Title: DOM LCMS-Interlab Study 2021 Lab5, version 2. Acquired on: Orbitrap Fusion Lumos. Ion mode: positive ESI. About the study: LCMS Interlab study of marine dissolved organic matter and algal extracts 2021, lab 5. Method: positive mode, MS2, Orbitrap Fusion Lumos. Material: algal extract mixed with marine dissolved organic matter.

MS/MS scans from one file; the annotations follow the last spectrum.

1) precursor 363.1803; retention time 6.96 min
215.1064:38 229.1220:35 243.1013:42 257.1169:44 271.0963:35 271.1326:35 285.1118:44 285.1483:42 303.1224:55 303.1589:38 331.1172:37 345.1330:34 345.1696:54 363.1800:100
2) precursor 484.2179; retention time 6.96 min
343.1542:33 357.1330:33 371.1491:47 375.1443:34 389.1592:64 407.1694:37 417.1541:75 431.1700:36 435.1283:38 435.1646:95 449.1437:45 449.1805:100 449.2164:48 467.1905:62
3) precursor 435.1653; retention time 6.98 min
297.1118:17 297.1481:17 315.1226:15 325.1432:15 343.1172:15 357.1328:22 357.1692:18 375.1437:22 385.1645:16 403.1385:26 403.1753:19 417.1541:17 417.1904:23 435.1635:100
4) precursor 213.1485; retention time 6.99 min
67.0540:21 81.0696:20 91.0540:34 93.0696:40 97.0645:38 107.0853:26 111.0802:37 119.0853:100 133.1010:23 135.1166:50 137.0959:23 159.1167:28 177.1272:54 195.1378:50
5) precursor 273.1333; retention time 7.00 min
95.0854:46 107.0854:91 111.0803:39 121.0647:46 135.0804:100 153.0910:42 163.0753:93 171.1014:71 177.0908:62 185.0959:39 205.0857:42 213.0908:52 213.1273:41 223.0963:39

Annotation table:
1 (363.1803): Ion C20H27O6+, likely [M+H]+ of C20H26O6; structure open. Estimated probability 0.84.
Assigned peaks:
  215.1064 C14H15O2+ (C6H12O4 lost)
  229.1220 C15H17O2+ (C5H10O4 lost)
  243.1013 C15H15O3+ (C5H12O3 lost)
  257.1169 C16H17O3+ (C4H10O3 lost)
  271.1326 C17H19O3+ (C3H8O3 lost)
  285.1118 C17H17O4+ (C3H10O2 lost)
  285.1483 C18H21O3+ (C2H6O3 lost)
  303.1224 C17H19O5+ (C3H8O lost)
  303.1589 C18H23O4+ (C2H4O2 lost)
  345.1696 C20H25O5+ (H2O lost)
  363.1800 C20H27O6+ (precursor)
2 (484.2179): Ion C23H34NO10+, likely [M+NH4]+ of C23H30O10; structure open.
Assigned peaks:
  343.1542 C20H23O5+ (C3H11NO5 lost)
  357.1330 C20H21O6+ (C3H13NO4 lost)
  371.1491 C21H23O6+ (C2H11NO4 lost)
  389.1592 C21H25O7+ (C2H9NO3 lost)
  407.1694 C21H27O8+ (C2H7NO2 lost)
  417.1541 C22H25O8+ (CH9NO2 lost)
  431.1700 C23H27O8+ (2 H2O + NH3 lost)
  435.1646 C22H27O9+ (CH7NO lost)
  449.1805 C23H29O9+ (H2O + NH3 lost)
  467.1905 C23H31O10+ (NH3 lost)
3 (435.1653): Composition C22H27O9+; not identified further. May be an in-source fragment of 2.
Assigned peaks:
  297.1118 C18H17O4+ (C4H10O5 lost)
  297.1481 C19H21O3+ (C3H6O6 lost)
  315.1226 C18H19O5+ (C4H8O4 lost)
  325.1432 C20H21O4+ (C2H6O5 lost)
  343.1172 C19H19O6+ (C3H8O3 lost)
  357.1328 C20H21O6+ (C2H6O3 lost)
  357.1692 C21H25O5+ (CH2O4 lost)
  375.1437 C20H23O7+ (C2H4O2 lost)
  403.1385 C21H23O8+ (CH4O lost)
  417.1541 C22H25O8+ (H2O lost)
  435.1635 C22H27O9+ (precursor)
4 (213.1485): Ion C12H21O3+, likely [M+H]+ of C12H20O3; structure open.
Assigned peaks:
  67.0540 C5H7+ (C7H14O3 lost)
  81.0696 C6H9+ (C6H12O3 lost)
  91.0540 C7H7+ (C5H14O3 lost)
  93.0696 C7H9+ (C5H12O3 lost)
  97.0645 C6H9O+ (C6H12O2 lost)
  107.0853 C8H11+ (C4H10O3 lost)
  111.0802 C7H11O+ (C5H10O2 lost)
  119.0853 C9H11+ (C3H10O3 lost)
  133.1010 C10H13+ (C2H8O3 lost)
  135.1166 C10H15+ (C2H6O3 lost)
  137.0959 C9H13O+ (C3H8O2 lost)
  159.1167 C12H15+ (3 H2O lost)
  177.1272 C12H17O+ (2 H2O lost)
  195.1378 C12H19O2+ (H2O lost)
5 (273.1333): Ion C13H21O6+, likely [M+H]+ of C13H20O6; structure open.
Assigned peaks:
  95.0854 C7H11+ (C6H10O6 lost)
  107.0854 C8H11+ (C5H10O6 lost)
  111.0803 C7H11O+ (C6H10O5 lost)
  121.0647 C8H9O+ (C5H12O5 lost)
  135.0804 C9H11O+ (C4H10O5 lost)
  153.0910 C9H13O2+ (C4H8O4 lost)
  163.0753 C10H11O2+ (C3H10O4 lost)
  171.1014 C9H15O3+ (C4H6O3 lost)
  177.0908 C11H13O2+ (C2H8O4 lost)
  205.0857 C12H13O3+ (CH8O3 lost)
  223.0963 C12H15O4+ (CH6O2 lost)
